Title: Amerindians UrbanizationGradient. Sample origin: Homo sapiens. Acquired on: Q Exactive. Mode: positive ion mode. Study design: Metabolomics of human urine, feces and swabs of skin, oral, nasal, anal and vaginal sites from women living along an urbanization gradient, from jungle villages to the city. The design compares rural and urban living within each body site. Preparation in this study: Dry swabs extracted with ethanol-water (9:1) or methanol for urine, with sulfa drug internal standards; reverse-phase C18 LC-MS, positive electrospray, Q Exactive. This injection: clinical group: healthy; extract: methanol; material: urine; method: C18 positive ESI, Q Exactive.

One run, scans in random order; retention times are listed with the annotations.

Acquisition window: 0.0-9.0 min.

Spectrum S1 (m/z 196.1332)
196.1334 <1.000> (C11H18NO2+ precursor) / 178.1228 <0.643> (C11H16NO+) / 177.0546 <0.073> / 168.0182 <0.082> / 150.0077 <0.194> / 145.0285 <0.045> / 138.0663 <0.046> / 121.0285 <0.495> / 72.0811 <0.044> (C4H10N+) / 70.0655 <0.231> (C4H8N+)
Result: The ion is C11H18NO2+. Estimated probability 0.91. It comes off at 1.6 min.

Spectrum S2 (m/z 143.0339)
143.0341 <0.036> (C6H7O4+ precursor) / 126.0914 <0.315> / 125.0235 <1.000> (C6H5O3+) / 100.0758 <0.234> / 98.0601 <0.055> / 97.0649 <0.054> / 97.0285 <0.197> (C5H5O2+) / 79.0181 <0.148> (C5H3O+) / 72.0812 <0.046> / 69.0339 <0.106> (C4H5O+)
Result: The ion is C6H7O4+. Another ion of the same compound would help confirm this. Estimated probability 0.96. It comes off at 0.6 min.

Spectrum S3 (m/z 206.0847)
188.0734 <0.172> (C8H14NO2S+) / 147.0475 <0.268> (C6H11O2S+) / 146.0632 <0.156> (C6H12NOS+) / 120.0479 <0.757> (C4H10NOS+) / 119.0163 <0.111> (C4H7O2S+) / 103.0213 <0.083> (C4H7OS+) / 87.0442 <0.058> (C4H7O2+) / 86.0602 <0.836> (C4H8NO+) / 69.0339 <1.000> (C4H5O+) / 61.0112 <0.075> (C2H5S+)
Result: C8H16NO3S+; most likely C8H15NO3S as [M+H]+. No structure assigned. Estimated probability 0.98. It comes off at 1.6 min.

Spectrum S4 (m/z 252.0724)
252.0724 <1.000> (C9H10N5O4+ precursor) / 206.0669 <0.177> (C8H8N5O2+) / 192.0518 <0.285> (C7H6N5O2+) / 188.0568 <0.132> (C8H6N5O+) / 162.0777 <0.566> (C7H8N5+) / 156.0771 <0.191> (C6H10N3O2+) / 148.1122 <0.131> / 137.0460 <0.220> (C5H5N4O+) / 136.0620 <0.321> (C5H6N5+) / 110.0715 <0.237> (C5H8N3+)
Result: C9H10N5O4+; most likely C9H9N5O4 as [M+H]+. No structure assigned. Class: Carboxylic acids and derivatives. Estimated probability 0.96. It comes off at 0.7 min.
Structure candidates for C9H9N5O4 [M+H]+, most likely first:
  2-(9H-purin-6-ylamino)butanedioic acid, O=C(O)CC(Nc1ncnc2[nH]cnc12)C(=O)O, p=0.44
  something else, p=0.56

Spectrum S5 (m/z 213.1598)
213.1600 <1.000> (C11H21N2O2+ precursor) / 196.1335 <0.246> (C11H18NO2+) / 195.1497 <0.208> (C11H19N2O+) / 168.0479 <0.056> / 167.1546 <0.183> (C10H19N2+) / 155.1179 <0.056> (C8H15N2O+) / 114.0915 <0.057> (C6H12NO+) / 113.0598 <0.082> (C6H9O2+) / 86.0966 <0.102> (C5H12N+) / 72.0812 <0.346> (C4H10N+)
Result: The ion is C11H21N2O2+. Estimated probability 0.96. It comes off at 1.5 min.

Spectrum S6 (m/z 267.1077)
249.0982 <0.561> (C11H13N4O3+) / 222.1070 <0.056> / 221.1036 <1.000> (C10H13N4O2+) / 211.0828 <0.122> (C8H11N4O3+) / 193.0721 <0.199> (C8H9N4O2+) / 181.0721 <0.083> (C7H9N4O2+) / 148.0606 <0.061> / 130.0500 <0.241> / 91.0544 <0.082> / 84.0446 <0.060>
Result: Level 3: C11H14N4O4 | [M+H]+ | 1-(3-carboxypropyl)-3,7-dimethylxanthine or isomer | Cn1cnc2c1c(=O)n(CCCC(=O)O)c(=O)n2C. It comes off at 0.1 min.

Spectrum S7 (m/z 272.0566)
272.0564 <1.000> (C9H15NNaO5S+ precursor) / 230.0461 <0.096> (C7H13NNaO4S+) / 208.0970 <0.117> / 169.0499 <0.124> (C8H9O4+) / 152.0320 <0.123> (C5H7NNaO3+) / 130.0500 <0.180> (C5H8NO3+) / 127.0390 <0.089> (C6H7O3+) / 110.0602 <0.186> (C6H8NO+) / 85.0286 <0.084> (C4H5O2+) / 84.0810 <0.113> (C5H10N+)
Result: C9H15NNaO5S+; most likely C9H15NO5S as [M+Na]+. No structure assigned. Another ion of the same compound would help confirm this. Estimated probability 0.92. It comes off at 1.4 min.

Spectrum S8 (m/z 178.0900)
178.0867 <0.038> / 161.0633 <0.324> (C7H13O2S+) / 114.0915 <1.000> (C6H12NO+) / 108.0479 <0.067> (C3H10NOS+) / 101.0598 <0.308> (C5H9O2+) / 90.0373 <0.060> (C3H8NS+) / 83.0494 <0.057> (C5H7O+) / 81.0338 <0.042> (C5H5O+) / 61.0112 <0.105> (C2H5S+) / 55.0548 <0.105> (C4H7+)
Result: C7H16NO2S+; most likely C7H15NO2S as [M+H]+. No structure assigned. Estimated probability 0.94. It comes off at 0.5 min.

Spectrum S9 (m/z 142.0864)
125.0599 <0.237> (C7H9O2+) / 125.0235 <0.160> / 114.0915 <0.194> (C6H12NO+) / 113.9638 <0.062> / 97.0649 <0.089> (C6H9O+) / 95.0857 <0.168> / 81.0701 <0.123> (C6H9+) / 72.0811 <1.000> (C4H10N+) / 71.0495 <0.065> (C4H7O+) / 55.0548 <0.054> (C4H7+)
Result: The ion is C7H12NO2+. Estimated probability 1.00. It comes off at 1.1 min.

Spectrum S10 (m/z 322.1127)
180.0869 <0.082> (C6H14NO5+) / 163.0603 <0.078> (C6H11O5+) / 145.0497 <0.584> (C6H9O4+) / 143.0341 <0.232> (C6H7O4+) / 138.0915 <0.067> / 127.0391 <0.794> (C6H7O3+) / 125.0235 <0.746> (C6H5O3+) / 97.0286 <0.171> (C5H5O2+) / 85.0286 <1.000> (C4H5O2+) / 69.0339 <0.180> (C4H5O+)
Result: Tentative composition C12H20NO9+. Estimated probability 0.84. It comes off at 0.7 min.

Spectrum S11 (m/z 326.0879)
213.0484 <0.020> / 150.0552 <0.130> (C8H8NO2+) / 141.0183 <0.037> / 134.0602 <0.037> / 133.0858 <0.044> / 133.0480 <0.038> / 132.0446 <1.000> (C8H6NO+) / 115.0755 <0.189> (C6H11O2+) / 85.0286 <0.030> / 69.0703 <0.042> (C5H9+)
Result: The ion is C14H16NO8+. Estimated probability 0.94. It comes off at 0.9 min.

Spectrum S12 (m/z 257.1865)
257.1861 <1.000> (C13H25N2O3+ precursor) / 243.0891 <0.016> / 212.1842 <0.011> / 211.1807 <0.217> (C12H23N2O+) / 137.0599 <0.041> (C8H9O2+) / 126.0552 <0.012> (C6H8NO2+) / 112.0507 <0.021> / 108.0444 <0.018> (C6H6NO+) / 98.0965 <0.052> (C6H12N+) / 84.0808 <0.016> (C5H10N+)
Result: C13H25N2O3+; most likely C13H24N2O3 as [M+H]+. No structure assigned. Estimated probability 0.76. It comes off at 1.6 min.

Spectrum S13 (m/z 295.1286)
295.1278 <0.103> (C14H19N2O5+ precursor) / 278.1021 <0.073> (C14H16NO5+) / 186.0916 <0.086> (C12H12NO+) / 169.1337 <0.340> / 166.0865 <0.582> (C9H12NO2+) / 130.0500 <0.133> (C5H8NO3+) / 120.0809 <1.000> (C8H10N+) / 100.0758 <0.537> / 85.0286 <0.152> / 84.0446 <0.220> (C4H6NO+)
Result: [M+H]+ of C14H18N2O5. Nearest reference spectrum Glutamylphenylalanine, NC(CCC(=O)NC(Cc1ccccc1)C(=O)O)C(=O)O; the fit is partial, so an isomer is as likely. It comes off at 1.2 min.

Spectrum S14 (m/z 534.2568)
247.1293 <0.016> / 206.1010 <0.027> / 205.0974 <0.324> (C11H13N2O2+) / 189.0741 <0.073> / 188.0708 <1.000> (C11H10NO2+) / 159.0918 <0.027> / 146.0602 <0.153> (C9H8NO+) / 144.0808 <0.026> / 106.0499 <0.042> (C3H8NO3+) / 86.0966 <0.025>
Result: The ion is C25H36N5O8+. Estimated probability 0.90. It comes off at 1.1 min.

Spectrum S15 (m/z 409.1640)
391.1541 <0.336> (C16H27N2O7S+) / 279.1010 <1.000> (C10H19N2O5S+) / 261.0906 <0.072> (C10H17N2O4S+) / 243.0802 <0.075> (C10H15N2O3S+) / 232.0647 <0.069> (C9H14NO4S+) / 191.0375 <0.545> (C7H11O4S+) / 184.0608 <0.132> (C8H10NO4+) / 166.0502 <0.120> (C8H8NO3+) / 163.0062 <0.204> (C5H7O4S+) / 120.0479 <0.136> (C4H10NOS+)
Result: C16H29N2O8S+; most likely C16H28N2O8S as [M+H]+. No structure assigned. Estimated probability 0.95. It comes off at 1.8 min.

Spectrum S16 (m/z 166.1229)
166.1229 <1.000> (C10H16NO+ precursor) / 149.0963 <0.023> / 121.1012 <0.024> / 121.0286 <0.019> / 120.0810 <0.044> (C8H10N+) / 107.0856 <0.066> (C8H11+) / 97.0478 <0.029> / 96.0445 <0.983> (C5H6NO+) / 93.0700 <0.022> / 71.0859 <0.144> (C5H11+)
Result: The ion is C10H16NO+. Estimated probability 0.99. It comes off at 1.7 min.

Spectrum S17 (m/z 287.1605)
287.1609 <0.221> (C13H23N2O5+ precursor) / 158.1179 <0.385> (C8H16NO2+) / 147.0766 <0.493> (C5H11N2O3+) / 141.0912 <0.408> (C8H13O2+) / 130.0501 <0.592> (C5H8NO3+) / 129.0660 <0.323> (C5H9N2O2+) / 99.0806 <1.000> (C6H11O+) / 95.0857 <0.289> (C7H11+) / 84.0447 <0.147> (C4H6NO+) / 81.0702 <0.350> (C6H9+)
Result: C13H23N2O5+; most likely C13H22N2O5 as [M+H]+. No structure assigned. Estimated probability 0.95. It comes off at 1.9 min.

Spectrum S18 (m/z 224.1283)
224.1282 <0.487> (C12H18NO3+ precursor) / 206.1176 <0.191> (C12H16NO2+) / 182.0814 <0.169> (C9H12NO3+) / 178.1228 <1.000> (C11H16NO+) / 178.0867 <0.234> / 165.0548 <0.215> (C9H9O3+) / 160.1123 <0.812> (C11H14N+) / 136.0759 <0.743> (C8H10NO+) / 121.0843 <0.121> / 120.0809 <0.876> (C8H10N+)
Result: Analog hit: a known compound | O=C(O)C(Cc1ccc(O)cc1)NC1CCCC1 | [M+H]+ | delta -26.0157 | -C2H2. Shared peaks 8, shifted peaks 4. Ion C12H18NO3+, neutral C12H17NO3. The formula is firmer than the structure. It comes off at 0.9 min.

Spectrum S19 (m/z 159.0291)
159.0291 <0.262> (C6H7O5+ precursor) / 117.0700 <0.135> / 113.0234 <0.049> (C5H5O3+) / 100.0758 <0.030> / 85.0286 <1.000> (C4H5O2+) / 83.0494 <0.061> / 83.0130 <0.031> / 71.0132 <0.080> (C3H3O2+) / 57.0341 <0.053> (C3H5O+) / 55.0549 <0.028>
Result: The ion is C6H7O5+. Estimated probability 0.99. It comes off at 0.2 min.

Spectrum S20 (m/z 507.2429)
265.1165 <0.406> (C11H18N2NaO4+) / 243.1342 <0.437> (C11H19N2O4+) / 226.1078 <0.172> (C11H16NO4+) / 147.0766 <0.247> (C5H11N2O3+) / 130.0501 <1.000> (C5H8NO3+) / 129.0660 <0.199> (C5H9N2O2+) / 114.0915 <0.085> (C6H12NO+) / 101.0711 <0.083> (C4H9N2O+) / 84.0446 <0.131> (C4H6NO+) / 69.0703 <0.076> (C5H9+)
Result: The ion is C22H36N4NaO8+. Class: Carboxylic acids and derivatives. Another ion of the same compound would help confirm this. Estimated probability 0.98. It comes off at 1.5 min.

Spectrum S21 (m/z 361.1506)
265.1072 <0.100> (C14H17O5+) / 185.1176 <0.154> (C10H17O3+) / 167.1070 <0.282> (C10H15O2+) / 149.0964 <0.191> (C10H13O+) / 149.0601 <0.142> (C9H9O2+) / 141.0184 <0.094> (C6H5O4+) / 139.0756 <0.201> (C8H11O2+) / 121.0650 <0.093> (C8H9O+) / 109.0651 <1.000> (C7H9O+) / 85.0287 <0.126> (C4H5O2+)
Result: C16H25O9+; most likely C16H24O9 as [M+H]+. No structure assigned. Estimated probability 0.91. It comes off at 1.8 min.

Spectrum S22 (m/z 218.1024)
176.0920 <0.126> (C7H14NO4+) / 172.1334 <0.161> / 172.0972 <0.091> (C8H14NO3+) / 154.1229 <0.167> / 130.0864 <0.254> (C6H12NO2+) / 130.0501 <1.000> (C5H8NO3+) / 112.0758 <0.119> (C6H10NO+) / 84.0446 <0.321> (C4H6NO+) / 72.0812 <0.090> (C4H10N+) / 56.0501 <0.405> (C3H6N+)
Result: C9H16NO5+; most likely C9H15NO5 as [M+H]+. No structure assigned. Estimated probability 0.93. It comes off at 1.4 min.
